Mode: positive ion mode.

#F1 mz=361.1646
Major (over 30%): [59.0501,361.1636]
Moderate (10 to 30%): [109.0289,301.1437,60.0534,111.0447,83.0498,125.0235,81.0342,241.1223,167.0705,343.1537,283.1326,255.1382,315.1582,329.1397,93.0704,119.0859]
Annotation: C20H25O6+; most likely C20H24O6 as [M+H]+. No structure assigned. Observed at 522 s.
Peaks:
59.0501 C3H7O+
81.0342 C5H5O+
83.0498 C5H7O+
93.0704 C7H9+
109.0289 C6H5O2+
111.0447 C6H7O2+
119.0859 C9H11+
125.0235 C6H5O3+
167.0705 C9H11O3+
241.1223 C16H17O2+
255.1382 C17H19O2+
301.1437 C18H21O4+
329.1397 C19H21O5+
361.1636 C20H25O6+ precursor

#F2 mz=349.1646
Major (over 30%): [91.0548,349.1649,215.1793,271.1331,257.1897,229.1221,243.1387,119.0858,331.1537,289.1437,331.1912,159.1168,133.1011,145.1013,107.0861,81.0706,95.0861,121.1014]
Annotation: Ion formula C19H25O6+; adduct and structure open. Observed at 513 s.
Peaks:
81.0706 C6H9+
91.0548 C7H7+
95.0861 C7H11+
107.0861 C8H11+
119.0858 C9H11+
145.1013 C11H13+
159.1168 C12H15+
215.1793 C16H23+
229.1221 C15H17O2+
243.1387 C16H19O2+
271.1331 C17H19O3+
289.1437 C17H21O4+
349.1649 C19H25O6+ precursor

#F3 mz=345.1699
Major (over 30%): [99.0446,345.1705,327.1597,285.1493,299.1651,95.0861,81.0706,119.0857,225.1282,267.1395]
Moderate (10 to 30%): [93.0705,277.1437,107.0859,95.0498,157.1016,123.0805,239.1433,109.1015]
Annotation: Ion formula C20H25O5+; adduct and structure open. Observed at 521 s.
Peaks:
81.0706 C6H9+
93.0705 C7H9+
95.0498 C6H7O+
95.0861 C7H11+
99.0446 C5H7O2+
107.0859 C8H11+
109.1015 C8H13+
119.0857 C9H11+
157.1016 C12H13+
225.1282 C16H17O+
239.1433 C17H19O+
267.1395 C18H19O2+
277.1437 C16H21O4+
285.1493 C18H21O3+
299.1651 C19H23O3+
327.1597 C20H23O4+
345.1705 C20H25O5+ precursor

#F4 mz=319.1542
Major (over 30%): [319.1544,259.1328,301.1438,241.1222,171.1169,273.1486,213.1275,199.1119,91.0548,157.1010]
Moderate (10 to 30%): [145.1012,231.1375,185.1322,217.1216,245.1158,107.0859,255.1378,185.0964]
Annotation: Ion formula C18H23O5+; adduct and structure open. Observed at 495 s.
Peaks:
91.0548 C7H7+
107.0859 C8H11+
145.1012 C11H13+
157.1010 C12H13+
171.1169 C13H15+
185.0964 C13H13O+
185.1322 C14H17+
199.1119 C14H15O+
213.1275 C15H17O+
241.1222 C16H17O2+
255.1378 C17H19O2+
259.1328 C16H19O3+
273.1486 C17H21O3+
301.1438 C18H21O4+
319.1544 C18H23O5+ precursor

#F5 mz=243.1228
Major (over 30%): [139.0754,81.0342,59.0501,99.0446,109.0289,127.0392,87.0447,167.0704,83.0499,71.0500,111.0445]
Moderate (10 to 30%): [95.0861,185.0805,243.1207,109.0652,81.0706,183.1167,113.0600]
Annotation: Ion formula C12H19O5+; adduct and structure open. Observed at 512 s.
Peaks:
59.0501 C3H7O+
71.0500 C4H7O+
81.0342 C5H5O+
81.0706 C6H9+
83.0499 C5H7O+
87.0447 C4H7O2+
95.0861 C7H11+
99.0446 C5H7O2+
109.0289 C6H5O2+
109.0652 C7H9O+
111.0445 C6H7O2+
113.0600 C6H9O2+
127.0392 C6H7O3+
139.0754 C8H11O2+
167.0704 C9H11O3+
185.0805 C9H13O4+
243.1207 C12H19O5+ precursor
Chance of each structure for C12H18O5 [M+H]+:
CC1(C)OC2CC3OC(C)(C)OC3C(=O)C2O1: 0.10
not listed: 0.90

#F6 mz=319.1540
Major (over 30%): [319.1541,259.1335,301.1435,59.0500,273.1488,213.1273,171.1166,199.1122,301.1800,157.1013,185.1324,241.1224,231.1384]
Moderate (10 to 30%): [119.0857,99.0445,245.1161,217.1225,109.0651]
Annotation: Ion formula C18H23O5+; adduct and structure open. Observed at 507 s.
Peaks:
59.0500 C3H7O+
99.0445 C5H7O2+
109.0651 C7H9O+
119.0857 C9H11+
157.1013 C12H13+
171.1166 C13H15+
185.1324 C14H17+
199.1122 C14H15O+
213.1273 C15H17O+
217.1225 C14H17O2+
231.1384 C15H19O2+
241.1224 C16H17O2+
259.1335 C16H19O3+
273.1488 C17H21O3+
301.1435 C18H21O4+
319.1541 C18H23O5+ precursor

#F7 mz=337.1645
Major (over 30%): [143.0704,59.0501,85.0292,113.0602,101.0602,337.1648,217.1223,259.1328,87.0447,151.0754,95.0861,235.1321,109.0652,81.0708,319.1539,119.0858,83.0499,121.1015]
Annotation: Ion formula C18H25O6+; adduct and structure open. Observed at 514 s.
Peaks:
59.0501 C3H7O+
81.0708 C6H9+
83.0499 C5H7O+
85.0292 C4H5O2+
87.0447 C4H7O2+
95.0861 C7H11+
101.0602 C5H9O2+
109.0652 C7H9O+
113.0602 C6H9O2+
119.0858 C9H11+
143.0704 C7H11O3+
151.0754 C9H11O2+
217.1223 C14H17O2+
259.1328 C16H19O3+
319.1539 C18H23O5+
337.1648 C18H25O6+ precursor

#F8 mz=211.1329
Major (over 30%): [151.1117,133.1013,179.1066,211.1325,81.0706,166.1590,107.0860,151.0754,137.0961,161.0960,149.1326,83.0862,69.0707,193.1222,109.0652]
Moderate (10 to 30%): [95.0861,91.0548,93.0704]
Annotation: Ion formula C12H19O3+; adduct and structure open. Observed at 520 s.
Peaks:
69.0707 C5H9+
81.0706 C6H9+
83.0862 C6H11+
91.0548 C7H7+
93.0704 C7H9+
95.0861 C7H11+
107.0860 C8H11+
109.0652 C7H9O+
137.0961 C9H13O+
149.1326 C11H17+
151.0754 C9H11O2+
151.1117 C10H15O+
161.0960 C11H13O+
179.1066 C11H15O2+
193.1222 C12H17O2+
211.1325 C12H19O3+ precursor

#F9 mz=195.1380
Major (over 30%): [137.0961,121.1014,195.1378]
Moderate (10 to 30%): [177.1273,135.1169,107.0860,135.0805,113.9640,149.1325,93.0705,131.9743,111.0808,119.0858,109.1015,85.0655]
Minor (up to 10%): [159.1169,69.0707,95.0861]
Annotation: Ion formula C12H19O2+; adduct and structure open. Observed at 516 s.
Peaks:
69.0707 C5H9+
85.0655 C5H9O+
93.0705 C7H9+
95.0861 C7H11+
107.0860 C8H11+
109.1015 C8H13+
111.0808 C7H11O+
119.0858 C9H11+
135.0805 C9H11O+
135.1169 C10H15+
137.0961 C9H13O+
149.1325 C11H17+
159.1169 C12H15+
177.1273 C12H17O+
195.1378 C12H19O2+ precursor

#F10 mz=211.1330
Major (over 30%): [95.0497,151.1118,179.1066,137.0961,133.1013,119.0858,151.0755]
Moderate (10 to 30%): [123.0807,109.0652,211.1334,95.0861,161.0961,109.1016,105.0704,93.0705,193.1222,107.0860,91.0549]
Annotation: Ion formula C12H19O3+; adduct and structure open. Observed at 503 s.
Peaks:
91.0549 C7H7+
93.0705 C7H9+
95.0497 C6H7O+
95.0861 C7H11+
105.0704 C8H9+
107.0860 C8H11+
109.0652 C7H9O+
109.1016 C8H13+
119.0858 C9H11+
137.0961 C9H13O+
151.0755 C9H11O2+
151.1118 C10H15O+
161.0961 C11H13O+
179.1066 C11H15O2+
193.1222 C12H17O2+
211.1334 C12H19O3+ precursor

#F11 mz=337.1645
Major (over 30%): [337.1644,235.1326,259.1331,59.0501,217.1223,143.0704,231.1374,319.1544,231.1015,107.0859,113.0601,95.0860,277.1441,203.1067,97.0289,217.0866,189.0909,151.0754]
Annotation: Ion formula C18H25O6+; adduct and structure open. Observed at 502 s.
Peaks:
59.0501 C3H7O+
95.0860 C7H11+
97.0289 C5H5O2+
107.0859 C8H11+
113.0601 C6H9O2+
143.0704 C7H11O3+
151.0754 C9H11O2+
189.0909 C12H13O2+
203.1067 C13H15O2+
217.0866 C13H13O3+
217.1223 C14H17O2+
231.1015 C14H15O3+
235.1326 C14H19O3+
259.1331 C16H19O3+
277.1441 C16H21O4+
319.1544 C18H23O5+
337.1644 C18H25O6+ precursor

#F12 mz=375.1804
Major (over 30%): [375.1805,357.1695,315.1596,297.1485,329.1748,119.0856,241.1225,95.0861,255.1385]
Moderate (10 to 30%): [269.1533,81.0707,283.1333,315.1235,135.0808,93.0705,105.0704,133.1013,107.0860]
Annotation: Ion formula C21H27O6+; adduct and structure open. Observed at 502 s.
Peaks:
81.0707 C6H9+
93.0705 C7H9+
95.0861 C7H11+
105.0704 C8H9+
107.0860 C8H11+
119.0856 C9H11+
135.0808 C9H11O+
241.1225 C16H17O2+
255.1385 C17H19O2+
283.1333 C18H19O3+
297.1485 C19H21O3+
315.1235 C18H19O5+
315.1596 C19H23O4+
329.1748 C20H25O4+
357.1695 C21H25O5+
375.1805 C21H27O6+ precursor

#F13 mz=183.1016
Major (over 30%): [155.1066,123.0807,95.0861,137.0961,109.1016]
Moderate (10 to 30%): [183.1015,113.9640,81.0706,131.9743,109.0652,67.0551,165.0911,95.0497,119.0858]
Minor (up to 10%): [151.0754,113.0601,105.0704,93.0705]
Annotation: Ion formula C10H15O3+; adduct and structure open. Observed at 512 s.
Peaks:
67.0551 C5H7+
81.0706 C6H9+
93.0705 C7H9+
95.0497 C6H7O+
95.0861 C7H11+
105.0704 C8H9+
109.0652 C7H9O+
109.1016 C8H13+
113.0601 C6H9O2+
119.0858 C9H11+
137.0961 C9H13O+
151.0754 C9H11O2+
155.1066 C9H15O2+
165.0911 C10H13O2+
183.1015 C10H15O3+ precursor

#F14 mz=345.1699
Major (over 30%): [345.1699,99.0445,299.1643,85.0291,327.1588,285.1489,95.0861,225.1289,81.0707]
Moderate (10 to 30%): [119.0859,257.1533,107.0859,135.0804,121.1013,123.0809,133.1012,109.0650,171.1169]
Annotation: Ion formula C20H25O5+; adduct and structure open. Observed at 509 s.
Peaks:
81.0707 C6H9+
85.0291 C4H5O2+
95.0861 C7H11+
99.0445 C5H7O2+
107.0859 C8H11+
109.0650 C7H9O+
119.0859 C9H11+
135.0804 C9H11O+
171.1169 C13H15+
225.1289 C16H17O+
285.1489 C18H21O3+
299.1643 C19H23O3+
345.1699 C20H25O5+ precursor

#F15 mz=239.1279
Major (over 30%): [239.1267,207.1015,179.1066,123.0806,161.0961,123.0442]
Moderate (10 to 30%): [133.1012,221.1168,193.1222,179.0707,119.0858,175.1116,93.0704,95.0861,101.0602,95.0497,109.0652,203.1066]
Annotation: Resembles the [M+H]+ spectrum of Methyl jasmonate (CCC=CCC1C(=O)CCC1CC(=O)OC, m/z 225.1485); the precursor differs by +O -H2. Ion C13H19O4+, neutral C13H18O4. Treat the relationship as a lead only. Observed at 504 s.
Peaks:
93.0704 C7H9+
95.0497 C6H7O+
95.0861 C7H11+
109.0652 C7H9O+
119.0858 C9H11+
123.0442 C7H7O2+
161.0961 C11H13O+
175.1116 C12H15O+
179.0707 C10H11O3+
179.1066 C11H15O2+
193.1222 C12H17O2+
203.1066 C13H15O2+
207.1015 C12H15O3+
239.1267 C13H19O4+ precursor

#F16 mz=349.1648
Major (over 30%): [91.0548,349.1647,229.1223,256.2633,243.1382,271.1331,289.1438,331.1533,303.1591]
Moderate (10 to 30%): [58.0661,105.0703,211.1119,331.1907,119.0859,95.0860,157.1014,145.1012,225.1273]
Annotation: Ion formula C19H25O6+; adduct and structure open. Observed at 502 s.
Peaks:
91.0548 C7H7+
95.0860 C7H11+
105.0703 C8H9+
119.0859 C9H11+
145.1012 C11H13+
157.1014 C12H13+
211.1119 C15H15O+
225.1273 C16H17O+
229.1223 C15H17O2+
243.1382 C16H19O2+
271.1331 C17H19O3+
289.1438 C17H21O4+
303.1591 C18H23O4+
349.1647 C19H25O6+ precursor

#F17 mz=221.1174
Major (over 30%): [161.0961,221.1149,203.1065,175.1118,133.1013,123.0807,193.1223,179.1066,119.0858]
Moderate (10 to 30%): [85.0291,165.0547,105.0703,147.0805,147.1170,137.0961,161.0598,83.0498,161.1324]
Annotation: Not annotated. Observed at 496 s.

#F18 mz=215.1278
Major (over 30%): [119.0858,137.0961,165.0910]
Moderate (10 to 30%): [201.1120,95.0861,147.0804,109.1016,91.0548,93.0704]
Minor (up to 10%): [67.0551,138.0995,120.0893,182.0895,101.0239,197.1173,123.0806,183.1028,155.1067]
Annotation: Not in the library, but it fragments like 10-Methoxy-10-oxodecanoic acid (COC(=O)CCCCCCCCC(=O)O) offset by -2.0157 = -H2. Ion C11H19O4+, neutral C11H18O4. Treat the relationship as a lead only. Observed at 527 s.
Peaks:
67.0551 C5H7+
91.0548 C7H7+
93.0704 C7H9+
95.0861 C7H11+
109.1016 C8H13+
119.0858 C9H11+
137.0961 C9H13O+
147.0804 C10H11O+
165.0910 C10H13O2+
183.1028 C10H15O3+
201.1120 C10H17O4+

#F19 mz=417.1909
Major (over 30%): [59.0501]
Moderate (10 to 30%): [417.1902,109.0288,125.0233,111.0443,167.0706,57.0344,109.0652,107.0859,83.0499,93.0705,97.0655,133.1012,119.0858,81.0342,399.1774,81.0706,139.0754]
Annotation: Ion formula C23H29O7+; adduct and structure open. Observed at 503 s.
Peaks:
57.0344 C3H5O+
59.0501 C3H7O+
81.0342 C5H5O+
81.0706 C6H9+
83.0499 C5H7O+
93.0705 C7H9+
97.0655 C6H9O+
107.0859 C8H11+
109.0288 C6H5O2+
109.0652 C7H9O+
111.0443 C6H7O2+
119.0858 C9H11+
125.0233 C6H5O3+
139.0754 C8H11O2+
167.0706 C9H11O3+
417.1902 C23H29O7+ precursor

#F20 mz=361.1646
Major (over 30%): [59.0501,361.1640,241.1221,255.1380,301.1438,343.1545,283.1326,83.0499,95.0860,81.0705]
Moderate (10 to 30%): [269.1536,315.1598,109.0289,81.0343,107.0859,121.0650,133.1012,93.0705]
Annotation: C20H25O6+; most likely C20H24O6 as [M+H]+. No structure assigned. Observed at 511 s.
Peaks:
59.0501 C3H7O+
81.0343 C5H5O+
81.0705 C6H9+
83.0499 C5H7O+
93.0705 C7H9+
95.0860 C7H11+
107.0859 C8H11+
109.0289 C6H5O2+
121.0650 C8H9O+
241.1221 C16H17O2+
255.1380 C17H19O2+
269.1536 C18H21O2+
301.1438 C18H21O4+
315.1598 C19H23O4+
343.1545 C20H23O5+
361.1640 C20H25O6+ precursor

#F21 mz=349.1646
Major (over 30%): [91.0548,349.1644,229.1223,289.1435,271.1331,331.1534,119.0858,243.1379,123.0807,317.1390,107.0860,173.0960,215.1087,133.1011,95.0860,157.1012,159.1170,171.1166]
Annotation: Ion formula C19H25O6+; adduct and structure open. Observed at 525 s.
Peaks:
91.0548 C7H7+
95.0860 C7H11+
107.0860 C8H11+
119.0858 C9H11+
157.1012 C12H13+
159.1170 C12H15+
171.1166 C13H15+
173.0960 C12H13O+
229.1223 C15H17O2+
243.1379 C16H19O2+
271.1331 C17H19O3+
289.1435 C17H21O4+
317.1390 C18H21O5+
349.1644 C19H25O6+ precursor

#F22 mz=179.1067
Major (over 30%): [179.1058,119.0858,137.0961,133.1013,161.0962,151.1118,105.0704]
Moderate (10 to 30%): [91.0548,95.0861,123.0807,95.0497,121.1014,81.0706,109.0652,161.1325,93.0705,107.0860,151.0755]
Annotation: Ion formula C11H15O2+; adduct and structure open. Observed at 513 s.
Peaks:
81.0706 C6H9+
91.0548 C7H7+
93.0705 C7H9+
95.0497 C6H7O+
95.0861 C7H11+
105.0704 C8H9+
107.0860 C8H11+
109.0652 C7H9O+
119.0858 C9H11+
137.0961 C9H13O+
151.0755 C9H11O2+
151.1118 C10H15O+
161.0962 C11H13O+
179.1058 C11H15O2+ precursor

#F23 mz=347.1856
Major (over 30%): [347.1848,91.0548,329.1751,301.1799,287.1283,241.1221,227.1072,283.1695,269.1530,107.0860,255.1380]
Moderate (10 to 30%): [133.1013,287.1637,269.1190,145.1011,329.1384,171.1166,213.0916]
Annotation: Ion formula C20H27O5+; adduct and structure open. Observed at 499 s.
Peaks:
91.0548 C7H7+
107.0860 C8H11+
145.1011 C11H13+
171.1166 C13H15+
213.0916 C14H13O2+
227.1072 C15H15O2+
241.1221 C16H17O2+
255.1380 C17H19O2+
269.1190 C17H17O3+
283.1695 C19H23O2+
287.1283 C17H19O4+
301.1799 C19H25O3+
329.1751 C20H25O4+
347.1848 C20H27O5+ precursor

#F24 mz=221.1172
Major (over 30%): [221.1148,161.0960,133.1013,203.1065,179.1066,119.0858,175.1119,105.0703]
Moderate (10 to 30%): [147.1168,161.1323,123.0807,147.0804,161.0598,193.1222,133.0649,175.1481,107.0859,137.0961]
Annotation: Not annotated. Observed at 507 s.

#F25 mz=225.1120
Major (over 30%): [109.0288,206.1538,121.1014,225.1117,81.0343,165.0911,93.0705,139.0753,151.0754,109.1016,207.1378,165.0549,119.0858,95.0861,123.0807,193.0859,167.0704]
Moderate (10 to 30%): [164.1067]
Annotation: Ion formula C12H17O4+; adduct and structure open. Observed at 512 s.
Peaks:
81.0343 C5H5O+
93.0705 C7H9+
95.0861 C7H11+
109.0288 C6H5O2+
109.1016 C8H13+
119.0858 C9H11+
139.0753 C8H11O2+
151.0754 C9H11O2+
165.0549 C9H9O3+
165.0911 C10H13O2+
167.0704 C9H11O3+
193.0859 C11H13O3+
225.1117 C12H17O4+ precursor

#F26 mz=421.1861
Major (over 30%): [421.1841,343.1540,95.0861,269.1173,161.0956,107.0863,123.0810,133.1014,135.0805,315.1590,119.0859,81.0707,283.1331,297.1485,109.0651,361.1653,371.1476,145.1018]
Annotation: Not annotated. Observed at 504 s.

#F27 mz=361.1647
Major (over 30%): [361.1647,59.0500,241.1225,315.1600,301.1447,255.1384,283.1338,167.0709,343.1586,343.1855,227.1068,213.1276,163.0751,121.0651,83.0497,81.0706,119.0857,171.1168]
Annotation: Ion formula C20H25O6+; adduct and structure open. Observed at 500 s.
Peaks:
59.0500 C3H7O+
81.0706 C6H9+
83.0497 C5H7O+
119.0857 C9H11+
121.0651 C8H9O+
163.0751 C10H11O2+
167.0709 C9H11O3+
171.1168 C13H15+
213.1276 C15H17O+
227.1068 C15H15O2+
241.1225 C16H17O2+
255.1384 C17H19O2+
283.1338 C18H19O3+
301.1447 C18H21O4+
315.1600 C19H23O4+
361.1647 C20H25O6+ precursor

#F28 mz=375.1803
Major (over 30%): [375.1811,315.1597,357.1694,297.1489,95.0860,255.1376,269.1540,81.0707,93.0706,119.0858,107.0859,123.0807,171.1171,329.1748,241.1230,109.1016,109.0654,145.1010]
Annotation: Ion formula C21H27O6+; adduct and structure open. Observed at 513 s.
Peaks:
81.0707 C6H9+
93.0706 C7H9+
95.0860 C7H11+
107.0859 C8H11+
109.0654 C7H9O+
109.1016 C8H13+
119.0858 C9H11+
145.1010 C11H13+
171.1171 C13H15+
241.1230 C16H17O2+
269.1540 C18H21O2+
297.1489 C19H21O3+
315.1597 C19H23O4+
329.1748 C20H25O4+
357.1694 C21H25O5+
375.1811 C21H27O6+ precursor

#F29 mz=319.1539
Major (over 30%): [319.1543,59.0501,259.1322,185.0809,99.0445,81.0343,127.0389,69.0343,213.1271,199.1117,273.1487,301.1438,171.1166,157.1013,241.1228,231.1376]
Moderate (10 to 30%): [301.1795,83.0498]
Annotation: Ion formula C18H23O5+; adduct and structure open. Observed at 518 s.
Peaks:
59.0501 C3H7O+
69.0343 C4H5O+
81.0343 C5H5O+
83.0498 C5H7O+
99.0445 C5H7O2+
127.0389 C6H7O3+
157.1013 C12H13+
171.1166 C13H15+
185.0809 C9H13O4+
199.1117 C14H15O+
213.1271 C15H17O+
241.1228 C16H17O2+
273.1487 C17H21O3+
301.1438 C18H21O4+
319.1543 C18H23O5+ precursor

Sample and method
Listed for the study as a whole: Synechococcus, environmental samples
Acquired on: Q Exactive
Sample: method: Pos mode, MS2
Dataset: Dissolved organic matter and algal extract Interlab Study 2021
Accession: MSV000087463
